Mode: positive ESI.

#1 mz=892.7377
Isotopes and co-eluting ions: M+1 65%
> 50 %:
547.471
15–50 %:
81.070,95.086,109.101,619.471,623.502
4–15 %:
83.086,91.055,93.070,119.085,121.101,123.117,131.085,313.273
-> Level 3: TG 54:8 | C57H94O6 | [M+NH4]+. tR 932 s. CE 25.
Peak formulas, by exact mass: 81.070 C6H9+; 83.086 C6H11+; 91.055 C7H7+; 93.070 C7H9+; 95.086 C7H11+; 109.101 C8H13+; 119.085 C9H11+; 121.101 C9H13+; 123.117 C9H15+; 131.085 C10H11+; 547.471 C35H63O4+; 619.471 C41H63O4+; 623.502 C41H67O4+

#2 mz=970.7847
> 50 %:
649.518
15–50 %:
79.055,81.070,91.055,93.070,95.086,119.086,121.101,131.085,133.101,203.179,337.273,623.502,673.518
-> Level 3: TG 60:11 | C63H100O6 | [M+NH4]+. tR 932 s. CE 25.
Peak formulas, by exact mass: 79.055 C6H7+; 81.070 C6H9+; 91.055 C7H7+; 93.070 C7H9+; 95.086 C7H11+; 119.086 C9H11+; 121.101 C9H13+; 131.085 C10H11+; 133.101 C10H13+; 203.179 C15H23+; 337.273 C21H37O3+; 623.502 C41H67O4+; 649.518 C43H69O4+; 673.518 C45H69O4+

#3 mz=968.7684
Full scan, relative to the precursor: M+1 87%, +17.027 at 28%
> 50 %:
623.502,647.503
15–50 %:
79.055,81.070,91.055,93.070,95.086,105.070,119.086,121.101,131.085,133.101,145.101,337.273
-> [M+NH4]+ of TG 60:12, C63H98O6 (rule-based lipid annotation). tR 932 s. CE 25.
Peak formulas, by exact mass: 79.055 C6H7+; 81.070 C6H9+; 91.055 C7H7+; 93.070 C7H9+; 95.086 C7H11+; 105.070 C8H9+; 119.086 C9H11+; 121.101 C9H13+; 131.085 C10H11+; 133.101 C10H13+; 145.101 C11H13+; 623.502 C41H67O4+; 647.503 C43H67O4+

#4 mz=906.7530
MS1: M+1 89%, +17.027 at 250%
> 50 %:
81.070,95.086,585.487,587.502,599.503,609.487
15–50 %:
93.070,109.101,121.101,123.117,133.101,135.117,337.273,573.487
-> Level 3: TG 55:8 | C58H96O6 | [M+NH4]+. Only the total of carbons and double bonds is known. tR 933 s. CE 25.
Peak formulas, by exact mass: 81.070 C6H9+; 93.070 C7H9+; 95.086 C7H11+; 109.101 C8H13+; 121.101 C9H13+; 123.117 C9H15+; 133.101 C10H13+; 135.117 C10H15+; 573.487 C37H65O4+; 585.487 C38H65O4+; 587.502 C38H67O4+; 599.503 C39H67O4+; 609.487 C40H65O4+

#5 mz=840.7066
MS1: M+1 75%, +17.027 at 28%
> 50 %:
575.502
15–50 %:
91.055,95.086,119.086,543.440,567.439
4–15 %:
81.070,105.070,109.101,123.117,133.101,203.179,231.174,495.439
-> Level 3: TG 50:6 | C53H90O6 | [M+NH4]+. tR 933 s. CE 25.
Peak formulas, by exact mass: 81.070 C6H9+; 91.055 C7H7+; 95.086 C7H11+; 105.070 C8H9+; 109.101 C8H13+; 119.086 C9H11+; 123.117 C9H15+; 133.101 C10H13+; 203.179 C15H23+; 231.174 C16H23O+; 543.440 C35H59O4+; 575.502 C37H67O4+

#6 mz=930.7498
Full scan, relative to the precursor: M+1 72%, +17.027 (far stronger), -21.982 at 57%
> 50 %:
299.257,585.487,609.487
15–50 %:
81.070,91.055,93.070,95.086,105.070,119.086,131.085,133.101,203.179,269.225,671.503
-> Level 3: TG 57:10 | C60H96O6 | [M+NH4]+. Sum composition; the individual chains are not resolved. tR 933 s. CE 25.
Peak formulas, by exact mass: 81.070 C6H9+; 91.055 C7H7+; 93.070 C7H9+; 95.086 C7H11+; 105.070 C8H9+; 119.086 C9H11+; 131.085 C10H11+; 133.101 C10H13+; 203.179 C15H23+; 299.257 C18H35O3+; 585.487 C38H65O4+; 609.487 C40H65O4+; 671.503 C45H67O4+

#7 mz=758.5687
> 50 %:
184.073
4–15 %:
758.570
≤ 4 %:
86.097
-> [M+H]+ of PC 34:2, C42H80NO8P. tR 933 s. CE 25.
Peak formulas, by exact mass: 184.073 C5H15NO4P+; 758.570 C42H81NO8P+ precursor

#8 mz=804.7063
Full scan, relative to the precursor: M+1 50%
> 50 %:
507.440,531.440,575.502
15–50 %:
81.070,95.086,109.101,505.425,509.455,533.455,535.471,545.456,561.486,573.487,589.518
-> [M+NH4]+ of TG 47:3, C50H90O6 (rule-based lipid annotation). tR 934 s. CE 25.
Peak formulas, by exact mass: 81.070 C6H9+; 95.086 C7H11+; 109.101 C8H13+; 505.425 C32H57O4+; 507.440 C32H59O4+; 509.455 C32H61O4+; 531.440 C34H59O4+; 533.455 C34H61O4+; 535.471 C34H63O4+; 545.456 C35H61O4+; 561.486 C36H65O4+; 573.487 C37H65O4+; 575.502 C37H67O4+; 589.518 C38H69O4+

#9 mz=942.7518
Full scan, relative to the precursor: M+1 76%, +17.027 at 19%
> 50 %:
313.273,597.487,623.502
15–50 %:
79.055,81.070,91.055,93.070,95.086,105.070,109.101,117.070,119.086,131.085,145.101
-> Lipid: TG 58:11 (C61H96O6, [M+NH4]+). tR 934 s. CE 25.
Peak formulas, by exact mass: 79.055 C6H7+; 81.070 C6H9+; 91.055 C7H7+; 93.070 C7H9+; 95.086 C7H11+; 105.070 C8H9+; 109.101 C8H13+; 117.070 C9H9+; 119.086 C9H11+; 131.085 C10H11+; 145.101 C11H13+; 597.487 C39H65O4+; 623.502 C41H67O4+

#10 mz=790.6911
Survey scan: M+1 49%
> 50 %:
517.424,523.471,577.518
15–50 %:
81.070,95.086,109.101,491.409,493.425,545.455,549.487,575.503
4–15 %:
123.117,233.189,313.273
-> triacylglycerol; TG 46:3; C49H88O6; [M+NH4]+. tR 934 s. CE 25.
Peak formulas, by exact mass: 81.070 C6H9+; 95.086 C7H11+; 109.101 C8H13+; 123.117 C9H15+; 233.189 C16H25O+; 491.409 C31H55O4+; 493.425 C31H57O4+; 517.424 C33H57O4+; 523.471 C33H63O4+; 545.455 C35H61O4+; 549.487 C35H65O4+; 575.503 C37H67O4+; 577.518 C37H69O4+

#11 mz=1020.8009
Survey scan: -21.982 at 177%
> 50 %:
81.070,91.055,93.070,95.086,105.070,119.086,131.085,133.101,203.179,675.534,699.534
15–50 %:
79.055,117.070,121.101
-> Likely formula C67H102O6 ([M+NH4]+, ion C67H106NO6+). Class: Glycerolipids. tR 935 s. CE 25.
Peak formulas, by exact mass: 79.055 C6H7+; 81.070 C6H9+; 91.055 C7H7+; 93.070 C7H9+; 95.086 C7H11+; 105.070 C8H9+; 117.070 C9H9+; 119.086 C9H11+; 121.101 C9H13+; 131.085 C10H11+; 133.101 C10H13+; 203.179 C15H23+; 675.534 C45H71O4+; 699.534 C47H71O4+

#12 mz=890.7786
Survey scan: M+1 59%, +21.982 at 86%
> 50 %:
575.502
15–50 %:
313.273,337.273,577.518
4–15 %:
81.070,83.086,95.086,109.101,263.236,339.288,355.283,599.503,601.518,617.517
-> Ion formula probably C55H104NO7+. tR 935 s. CE 25.
Peak formulas, by exact mass: 81.070 C6H9+; 83.086 C6H11+; 95.086 C7H11+; 109.101 C8H13+; 263.236 C18H31O+; 575.502 C37H67O4+; 577.518 C37H69O4+; 601.518 C39H69O4+; 617.517 C39H69O5+

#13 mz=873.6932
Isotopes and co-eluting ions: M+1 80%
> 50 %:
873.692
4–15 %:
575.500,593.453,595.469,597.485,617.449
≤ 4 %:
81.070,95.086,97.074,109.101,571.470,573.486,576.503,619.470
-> Likely formula C55H94O6 ([M+Na]+, ion C55H94NaO6+). Class: Glycerolipids. tR 935 s. CE 25.
Peak formulas, by exact mass: 81.070 C6H9+; 95.086 C7H11+; 109.101 C8H13+; 571.470 C35H64NaO4+; 573.486 C35H66NaO4+; 575.500 C35H68NaO4+; 593.453 C37H62NaO4+; 595.469 C37H64NaO4+; 597.485 C37H66NaO4+; 619.470 C39H64NaO4+; 873.692 C55H94NaO6+ precursor

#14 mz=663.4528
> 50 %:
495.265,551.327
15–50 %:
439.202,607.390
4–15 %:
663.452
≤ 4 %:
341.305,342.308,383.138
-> Level 2: Tris(2,4-di-tert-butylphenyl)phosphate | C42H63O4P | [M+H]+ | CC(C)(C)c1ccc(OP(=O)(Oc2ccc(C(C)(C)C)cc2C(C)(C)C)Oc2ccc(C(C)(C)C)cc2C(C)(C)C)c(C(C)(C)C)c1. Class: Organic acids and derivatives > Organic phosphoric acids and derivatives. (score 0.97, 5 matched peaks). tR 935 s. CE 25.
Peak formulas, by exact mass: 439.202 C26H32O4P+; 495.265 C30H40O4P+ (loss of C12H24); 551.327 C34H48O4P+ (loss of C8H16); 607.390 C38H56O4P+ (loss of C4H8); 663.452 C42H64O4P+ precursor

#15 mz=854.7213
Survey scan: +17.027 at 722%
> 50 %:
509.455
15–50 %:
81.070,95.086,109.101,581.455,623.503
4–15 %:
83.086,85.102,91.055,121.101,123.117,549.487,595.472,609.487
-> Level 3: TG 51:6 | C54H92O6 | [M+NH4]+. tR 936 s. CE 25.
Peak formulas, by exact mass: 81.070 C6H9+; 83.086 C6H11+; 85.102 C6H13+; 91.055 C7H7+; 95.086 C7H11+; 109.101 C8H13+; 121.101 C9H13+; 123.117 C9H15+; 509.455 C32H61O4+; 549.487 C35H65O4+; 581.455 C38H61O4+; 595.472 C39H63O4+; 609.487 C40H65O4+; 623.503 C41H67O4+

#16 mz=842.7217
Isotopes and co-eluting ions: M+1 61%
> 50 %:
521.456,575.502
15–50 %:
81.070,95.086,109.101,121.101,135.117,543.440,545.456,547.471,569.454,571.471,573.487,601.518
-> Lipid: TG 50:5 (C53H92O6, [M+NH4]+). Only the total of carbons and double bonds is known. tR 936 s. CE 25.
Peak formulas, by exact mass: 81.070 C6H9+; 95.086 C7H11+; 109.101 C8H13+; 121.101 C9H13+; 135.117 C10H15+; 521.456 C33H61O4+; 543.440 C35H59O4+; 545.456 C35H61O4+; 547.471 C35H63O4+; 571.471 C37H63O4+; 573.487 C37H65O4+; 575.502 C37H67O4+; 601.518 C39H69O4+

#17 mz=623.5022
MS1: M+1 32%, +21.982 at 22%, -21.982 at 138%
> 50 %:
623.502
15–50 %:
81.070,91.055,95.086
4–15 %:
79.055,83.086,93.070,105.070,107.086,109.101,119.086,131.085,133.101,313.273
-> Likely formula C41H68O5 ([M+H-H2O]+, ion C41H67O4+). Class: Glycerolipids. tR 937 s. CE 25.
Peak formulas, by exact mass: 79.055 C6H7+; 81.070 C6H9+; 83.086 C6H11+; 91.055 C7H7+; 93.070 C7H9+; 95.086 C7H11+; 105.070 C8H9+; 107.086 C8H11+; 109.101 C8H13+; 119.086 C9H11+; 131.085 C10H11+; 133.101 C10H13+; 623.502 C41H67O4+ precursor

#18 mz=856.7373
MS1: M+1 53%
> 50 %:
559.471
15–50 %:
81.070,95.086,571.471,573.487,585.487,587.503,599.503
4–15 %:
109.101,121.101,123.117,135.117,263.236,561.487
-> triacylglycerol; TG 51:5; C54H94O6; [M+NH4]+. Only the total of carbons and double bonds is known. tR 937 s. CE 25.
Peak formulas, by exact mass: 81.070 C6H9+; 95.086 C7H11+; 109.101 C8H13+; 121.101 C9H13+; 123.117 C9H15+; 135.117 C10H15+; 559.471 C36H63O4+; 561.487 C36H65O4+; 571.471 C37H63O4+; 573.487 C37H65O4+; 585.487 C38H65O4+; 587.503 C38H67O4+; 599.503 C39H67O4+

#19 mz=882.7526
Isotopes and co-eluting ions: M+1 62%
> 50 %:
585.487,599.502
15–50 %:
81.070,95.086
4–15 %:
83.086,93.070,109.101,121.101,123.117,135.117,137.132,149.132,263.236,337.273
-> triacylglycerol; TG 53:6; C56H96O6; [M+NH4]+. tR 938 s. CE 25.
Peak formulas, by exact mass: 81.070 C6H9+; 83.086 C6H11+; 93.070 C7H9+; 95.086 C7H11+; 109.101 C8H13+; 121.101 C9H13+; 123.117 C9H15+; 135.117 C10H15+; 137.132 C10H17+; 149.132 C11H17+; 337.273 C21H37O3+; 585.487 C38H65O4+; 599.502 C39H67O4+

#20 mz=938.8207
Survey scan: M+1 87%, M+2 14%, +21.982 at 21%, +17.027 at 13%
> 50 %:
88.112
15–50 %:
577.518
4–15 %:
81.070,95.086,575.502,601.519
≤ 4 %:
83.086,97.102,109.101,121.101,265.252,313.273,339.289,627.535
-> No confident match or formula. tR 939 s. CE 25.

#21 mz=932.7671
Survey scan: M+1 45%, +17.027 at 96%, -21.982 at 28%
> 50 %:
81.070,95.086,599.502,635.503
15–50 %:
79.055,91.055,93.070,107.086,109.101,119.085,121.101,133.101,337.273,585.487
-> Lipid: TG 57:9 (C60H98O6, [M+NH4]+). Sum composition; the individual chains are not resolved. tR 939 s. CE 25.
Peak formulas, by exact mass: 79.055 C6H7+; 81.070 C6H9+; 91.055 C7H7+; 93.070 C7H9+; 95.086 C7H11+; 107.086 C8H11+; 109.101 C8H13+; 119.085 C9H11+; 121.101 C9H13+; 133.101 C10H13+; 337.273 C21H37O3+; 585.487 C38H65O4+; 599.502 C39H67O4+; 635.503 C42H67O4+

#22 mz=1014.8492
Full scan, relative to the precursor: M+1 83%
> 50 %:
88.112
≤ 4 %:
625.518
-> No annotation. tR 939 s. CE 25.

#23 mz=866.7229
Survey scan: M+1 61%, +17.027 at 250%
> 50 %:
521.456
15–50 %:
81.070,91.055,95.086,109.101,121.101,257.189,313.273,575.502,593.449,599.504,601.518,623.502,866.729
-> Level 3: TG 52:7 | C55H92O6 | [M+NH4]+. tR 939 s. CE 25.
Peak formulas, by exact mass: 81.070 C6H9+; 91.055 C7H7+; 95.086 C7H11+; 109.101 C8H13+; 121.101 C9H13+; 257.189 C18H25O+; 521.456 C33H61O4+; 575.502 C37H67O4+; 599.504 C39H67O4+; 601.518 C39H69O4+; 866.729 C55H96NO6+ precursor

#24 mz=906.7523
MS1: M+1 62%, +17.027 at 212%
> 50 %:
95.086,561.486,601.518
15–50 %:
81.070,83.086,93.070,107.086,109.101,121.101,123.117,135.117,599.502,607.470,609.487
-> triacylglycerol; TG 55:8; C58H96O6; [M+NH4]+. tR 939 s. CE 25.
Peak formulas, by exact mass: 81.070 C6H9+; 83.086 C6H11+; 93.070 C7H9+; 95.086 C7H11+; 107.086 C8H11+; 109.101 C8H13+; 121.101 C9H13+; 123.117 C9H15+; 135.117 C10H15+; 561.486 C36H65O4+; 599.502 C39H67O4+; 601.518 C39H69O4+; 609.487 C40H65O4+

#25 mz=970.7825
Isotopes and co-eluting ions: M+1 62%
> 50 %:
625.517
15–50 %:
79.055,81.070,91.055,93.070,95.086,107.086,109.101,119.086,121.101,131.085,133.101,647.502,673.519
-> [M+NH4]+ of TG 60:11, C63H100O6 (rule-based lipid annotation). tR 939 s. CE 25.
Peak formulas, by exact mass: 79.055 C6H7+; 81.070 C6H9+; 91.055 C7H7+; 93.070 C7H9+; 95.086 C7H11+; 107.086 C8H11+; 109.101 C8H13+; 119.086 C9H11+; 121.101 C9H13+; 131.085 C10H11+; 133.101 C10H13+; 647.502 C43H67O4+; 673.519 C45H69O4+

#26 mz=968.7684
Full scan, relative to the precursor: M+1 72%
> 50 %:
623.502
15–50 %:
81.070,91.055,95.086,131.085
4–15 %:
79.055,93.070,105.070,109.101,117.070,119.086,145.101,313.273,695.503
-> triacylglycerol; TG 60:12; C63H98O6; [M+NH4]+. tR 940 s. CE 25.
Peak formulas, by exact mass: 79.055 C6H7+; 81.070 C6H9+; 91.055 C7H7+; 93.070 C7H9+; 95.086 C7H11+; 105.070 C8H9+; 109.101 C8H13+; 117.070 C9H9+; 119.086 C9H11+; 131.085 C10H11+; 145.101 C11H13+; 623.502 C41H67O4+; 695.503 C47H67O4+

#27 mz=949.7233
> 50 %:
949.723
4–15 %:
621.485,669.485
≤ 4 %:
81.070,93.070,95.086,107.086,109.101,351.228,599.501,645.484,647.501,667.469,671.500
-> Likely formula C61H98O6 ([M+Na]+, ion C61H98NaO6+). Class: Glycerolipids. tR 940 s. CE 25.
Peak formulas, by exact mass: 81.070 C6H9+; 93.070 C7H9+; 95.086 C7H11+; 107.086 C8H11+; 109.101 C8H13+; 599.501 C37H68NaO4+; 621.485 C39H66NaO4+; 645.484 C41H66NaO4+; 647.501 C41H68NaO4+; 667.469 C43H64NaO4+; 669.485 C43H66NaO4+; 671.500 C43H68NaO4+; 949.723 C61H98NaO6+ precursor

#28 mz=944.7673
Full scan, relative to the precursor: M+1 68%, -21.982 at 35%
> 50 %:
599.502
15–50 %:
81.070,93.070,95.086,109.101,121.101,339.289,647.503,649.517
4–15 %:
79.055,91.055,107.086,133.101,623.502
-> Level 3: TG 58:10 | C61H98O6 | [M+NH4]+. tR 940 s. CE 25.
Peak formulas, by exact mass: 79.055 C6H7+; 81.070 C6H9+; 91.055 C7H7+; 93.070 C7H9+; 95.086 C7H11+; 107.086 C8H11+; 109.101 C8H13+; 121.101 C9H13+; 133.101 C10H13+; 339.289 C21H39O3+; 599.502 C39H67O4+; 623.502 C41H67O4+; 647.503 C43H67O4+; 649.517 C43H69O4+

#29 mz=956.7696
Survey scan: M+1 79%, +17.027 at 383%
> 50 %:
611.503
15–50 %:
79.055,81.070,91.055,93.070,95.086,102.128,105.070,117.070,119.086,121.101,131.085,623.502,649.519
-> Composition C62H102NO6+; not identified further. Class: Glycerolipids. tR 941 s. CE 25.
Peak formulas, by exact mass: 79.055 C6H7+; 81.070 C6H9+; 91.055 C7H7+; 93.070 C7H9+; 95.086 C7H11+; 105.070 C8H9+; 117.070 C9H9+; 119.086 C9H11+; 121.101 C9H13+; 131.085 C10H11+; 611.503 C40H67O4+; 623.502 C41H67O4+; 649.519 C43H69O4+

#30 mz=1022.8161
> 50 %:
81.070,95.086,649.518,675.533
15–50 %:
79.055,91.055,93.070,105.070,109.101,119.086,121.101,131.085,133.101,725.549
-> Composition C67H108NO6+; not identified further. Class: Glycerolipids. tR 941 s. CE 25.
Peak formulas, by exact mass: 79.055 C6H7+; 81.070 C6H9+; 91.055 C7H7+; 93.070 C7H9+; 95.086 C7H11+; 105.070 C8H9+; 109.101 C8H13+; 119.086 C9H11+; 121.101 C9H13+; 131.085 C10H11+; 133.101 C10H13+; 649.518 C43H69O4+; 675.533 C45H71O4+; 725.549 C49H73O4+

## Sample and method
Species: Mus musculus
Acquired on: Thermo Q Exactive Plus Orbitrap
Genotype: wild type
Method: positive mode, reversed phase C18
Material: liver
Treatment: 24 h fasting, no NAC
Run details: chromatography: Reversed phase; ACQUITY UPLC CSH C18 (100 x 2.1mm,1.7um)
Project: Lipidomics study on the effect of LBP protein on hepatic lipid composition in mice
